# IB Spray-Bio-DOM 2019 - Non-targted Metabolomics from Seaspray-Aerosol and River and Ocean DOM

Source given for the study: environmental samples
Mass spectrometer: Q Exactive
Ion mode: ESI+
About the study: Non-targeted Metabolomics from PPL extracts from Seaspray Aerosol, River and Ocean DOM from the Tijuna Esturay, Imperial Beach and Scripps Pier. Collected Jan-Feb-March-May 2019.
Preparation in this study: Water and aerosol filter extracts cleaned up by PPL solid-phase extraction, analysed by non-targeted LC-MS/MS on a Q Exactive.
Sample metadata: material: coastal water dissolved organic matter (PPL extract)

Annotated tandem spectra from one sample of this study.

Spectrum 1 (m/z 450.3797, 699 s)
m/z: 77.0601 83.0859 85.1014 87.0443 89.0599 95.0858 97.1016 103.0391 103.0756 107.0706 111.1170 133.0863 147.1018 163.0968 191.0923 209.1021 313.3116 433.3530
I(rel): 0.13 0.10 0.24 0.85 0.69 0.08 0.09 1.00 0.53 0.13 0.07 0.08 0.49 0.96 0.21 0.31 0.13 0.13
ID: Likely formula C24H48O6 ([M+NH4]+, ion C24H52NO6+). (p = 0.99).
Candidates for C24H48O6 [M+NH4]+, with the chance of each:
- 2-[2-[2-(2-hexadecoxyethoxy)ethoxy]ethoxy]acetic acid, CCCCCCCCCCCCCCCCOCCOCCOCCOCC(=O)O 0.28
- CCCCCCCCCCCCCCCCOC(=O)COCCOCCOCCO (in silico) 0.04
- other 0.68
Assigned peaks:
- 77.0601 C3H9O2+
- 83.0859 C6H11+
- 85.1014 C6H13+
- 87.0443 C4H7O2+
- 95.0858 C7H11+
- 97.1016 C7H13+
- 103.0391 C4H7O3+
- 103.0756 C5H11O2+
- 107.0706 C4H11O3+
- 111.1170 C8H15+
- 147.1018 C7H15O3+
- 163.0968 C7H15O4+
- 191.0923 C8H15O5+
- 209.1021 C8H17O6+
- 313.3116 C20H41O2+
- 433.3530 C24H49O6+ (NH3 lost)

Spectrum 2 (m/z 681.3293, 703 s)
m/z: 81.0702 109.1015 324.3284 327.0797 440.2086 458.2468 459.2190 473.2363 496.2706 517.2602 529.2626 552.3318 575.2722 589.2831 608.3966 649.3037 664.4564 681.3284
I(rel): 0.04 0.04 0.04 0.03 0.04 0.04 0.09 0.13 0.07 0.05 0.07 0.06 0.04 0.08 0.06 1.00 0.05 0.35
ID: Likely formula C39H44N4O7 ([M+H]+, ion C39H45N4O7+). (p = 0.95).
Assigned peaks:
- 81.0702 C6H9+
- 109.1015 C8H13+
- 459.2190 C30H27N4O+
- 473.2363 C33H31NO2+•
- 496.2706 C29H38NO6+
- 589.2831 C36H37N4O4+ (C3H8O3 lost)
- 649.3037 C38H41N4O6+ (CH4O lost)
- 681.3284 C39H45N4O7+ precursor

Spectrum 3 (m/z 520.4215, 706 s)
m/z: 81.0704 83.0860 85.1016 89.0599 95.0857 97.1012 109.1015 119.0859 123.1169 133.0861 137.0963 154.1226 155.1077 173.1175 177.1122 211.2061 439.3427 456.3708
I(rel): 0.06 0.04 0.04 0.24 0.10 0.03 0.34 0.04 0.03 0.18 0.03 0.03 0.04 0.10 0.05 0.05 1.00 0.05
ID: Likely formula C28H54O7 ([M+NH4]+, ion C28H58NO7+). Likely class: Glycerolipids. (p = 0.96).
Assigned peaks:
- 81.0704 C6H9+
- 83.0860 C6H11+
- 85.1016 C6H13+
- 95.0857 C7H11+
- 109.1015 C8H13+
- 119.0859 C9H11+
- 155.1077 C9H15O2+
- 173.1175 C9H17O3+
- 211.2061 C14H27O+
- 439.3427 C26H47O5+ (C2H11NO2 lost)

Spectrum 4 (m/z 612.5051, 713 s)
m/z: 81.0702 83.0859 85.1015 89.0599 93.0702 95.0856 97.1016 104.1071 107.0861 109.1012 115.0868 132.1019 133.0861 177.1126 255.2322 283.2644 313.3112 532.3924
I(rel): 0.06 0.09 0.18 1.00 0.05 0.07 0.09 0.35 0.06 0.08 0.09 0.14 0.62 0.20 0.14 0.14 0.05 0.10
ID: The ion is C32H70NO9+. (p = 0.99).
Assigned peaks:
- 81.0702 C6H9+
- 83.0859 C6H11+
- 85.1015 C6H13+
- 93.0702 C7H9+
- 95.0856 C7H11+
- 97.1016 C7H13+
- 107.0861 C8H11+
- 109.1012 C8H13+
- 255.2322 C16H31O2+
- 283.2644 C18H35O2+
- 313.3112 C20H41O2+

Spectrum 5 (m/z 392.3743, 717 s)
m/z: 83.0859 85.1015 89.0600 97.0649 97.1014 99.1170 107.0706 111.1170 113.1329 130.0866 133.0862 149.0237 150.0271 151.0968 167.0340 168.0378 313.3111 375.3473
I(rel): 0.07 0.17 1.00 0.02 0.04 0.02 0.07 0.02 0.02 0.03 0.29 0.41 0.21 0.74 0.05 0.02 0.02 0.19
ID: Likely formula C22H46O4 ([M+NH4]+, ion C22H50NO4+). (p = 0.91).
Candidates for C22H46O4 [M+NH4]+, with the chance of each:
- 2-[2-(2-hexadecoxyethoxy)ethoxy]ethanol, CCCCCCCCCCCCCCCCOCCOCCOCCO 0.52
- 2-[2-[2-(2-hexyldecoxy)ethoxy]ethoxy]ethanol, CCCCCCCCC(CCCCCC)COCCOCCOCCO 0.04
- CC(C)CCCCCCCCCCCCCOCCOCCOCCO (in silico) 0.03
- other 0.41
Assigned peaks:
- 83.0859 C6H11+
- 85.1015 C6H13+
- 107.0706 C4H11O3+
- 151.0968 C6H15O4+
- 375.3473 C22H47O4+ (NH3 lost)

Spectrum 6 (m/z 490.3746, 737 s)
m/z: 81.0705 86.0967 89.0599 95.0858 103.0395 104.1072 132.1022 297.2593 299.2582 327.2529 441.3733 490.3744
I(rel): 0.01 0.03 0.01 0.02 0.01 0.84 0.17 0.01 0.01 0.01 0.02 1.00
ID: The ion is C26H52NO7+. (p = 0.99).
Assigned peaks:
- 104.1072 C5H14NO+
- 132.1022 C6H14NO2+
- 490.3744 C26H52NO7+ precursor

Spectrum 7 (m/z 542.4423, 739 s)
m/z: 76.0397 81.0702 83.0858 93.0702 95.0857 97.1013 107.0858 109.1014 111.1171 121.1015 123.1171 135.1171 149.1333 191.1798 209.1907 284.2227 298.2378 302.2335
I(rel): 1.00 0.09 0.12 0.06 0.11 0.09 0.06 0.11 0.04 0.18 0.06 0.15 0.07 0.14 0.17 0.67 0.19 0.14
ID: The ion is C31H60NO6+. Likely class: Carboxylic acids and derivatives. (p = 0.98).
Assigned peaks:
- 76.0397 C2H6NO2+
- 81.0702 C6H9+
- 83.0858 C6H11+
- 93.0702 C7H9+
- 95.0857 C7H11+
- 97.1013 C7H13+
- 107.0858 C8H11+
- 109.1014 C8H13+
- 111.1171 C8H15+
- 121.1015 C9H13+
- 123.1171 C9H15+
- 135.1171 C10H15+
- 149.1333 C11H17+
- 191.1798 C14H23+
- 209.1907 C14H25O+
- 284.2227 C16H30NO3+
- 298.2378 C17H32NO3+
- 302.2335 C16H32NO4+

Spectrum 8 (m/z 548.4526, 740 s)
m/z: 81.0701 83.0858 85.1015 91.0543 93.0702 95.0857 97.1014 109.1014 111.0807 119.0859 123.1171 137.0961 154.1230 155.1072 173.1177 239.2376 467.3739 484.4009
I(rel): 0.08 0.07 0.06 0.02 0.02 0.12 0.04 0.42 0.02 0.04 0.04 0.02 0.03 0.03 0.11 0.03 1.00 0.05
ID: Likely formula C30H58O7 ([M+NH4]+, ion C30H62NO7+). (p = 0.96).
Assigned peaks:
- 81.0701 C6H9+
- 83.0858 C6H11+
- 85.1015 C6H13+
- 95.0857 C7H11+
- 97.1014 C7H13+
- 109.1014 C8H13+
- 173.1177 C9H17O3+
- 467.3739 C28H51O5+ (C2H11NO2 lost)
- 484.4009 C28H54NO5+ (C2H8O2 lost)

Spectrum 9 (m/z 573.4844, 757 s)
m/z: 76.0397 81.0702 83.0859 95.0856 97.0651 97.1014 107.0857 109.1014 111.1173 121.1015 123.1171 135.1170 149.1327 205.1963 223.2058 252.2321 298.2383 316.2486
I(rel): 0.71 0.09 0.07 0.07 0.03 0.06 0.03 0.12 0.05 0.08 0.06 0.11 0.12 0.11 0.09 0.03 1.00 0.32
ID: The ion is C32H65N2O6+. (p = 0.99).
Assigned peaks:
- 76.0397 C2H6NO2+
- 81.0702 C6H9+
- 83.0859 C6H11+
- 95.0856 C7H11+
- 97.1014 C7H13+
- 109.1014 C8H13+
- 111.1173 C8H15+
- 121.1015 C9H13+
- 123.1171 C9H15+
- 135.1170 C10H15+
- 149.1327 C11H17+
- 205.1963 C15H25+
- 223.2058 C15H27O+
- 298.2383 C17H32NO3+
- 316.2486 C17H34NO4+

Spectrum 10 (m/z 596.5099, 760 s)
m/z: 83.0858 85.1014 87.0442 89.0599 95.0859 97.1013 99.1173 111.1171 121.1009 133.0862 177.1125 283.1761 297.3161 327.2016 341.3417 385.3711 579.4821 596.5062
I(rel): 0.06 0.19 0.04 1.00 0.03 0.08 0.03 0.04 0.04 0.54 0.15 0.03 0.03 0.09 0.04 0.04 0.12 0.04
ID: Likely formula C32H66O8 ([M+NH4]+, ion C32H70NO8+). (p = 0.95).
Candidates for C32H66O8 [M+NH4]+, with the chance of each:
- CCCCCCCCCCCCCCCCCCOCCOCCOCCOCCOCCOCCOCCO 0.51
- other 0.49
Assigned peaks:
- 83.0858 C6H11+
- 85.1014 C6H13+
- 87.0442 C4H7O2+
- 97.1013 C7H13+
- 121.1009 C9H13+
- 327.2016 C14H31O8+
- 596.5062 C32H70NO8+ precursor

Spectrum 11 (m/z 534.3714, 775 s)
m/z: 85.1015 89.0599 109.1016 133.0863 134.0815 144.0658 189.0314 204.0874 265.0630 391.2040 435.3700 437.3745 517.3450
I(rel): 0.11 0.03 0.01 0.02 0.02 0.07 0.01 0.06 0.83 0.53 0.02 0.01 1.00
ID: Tentative composition C31H53NO4P+. (p = 0.68).
Assigned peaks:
- 85.1015 C6H13+
- 265.0630 C13H14O4P+
- 391.2040 C22H32O4P+
- 517.3450 C31H50O4P+ (NH3 lost)
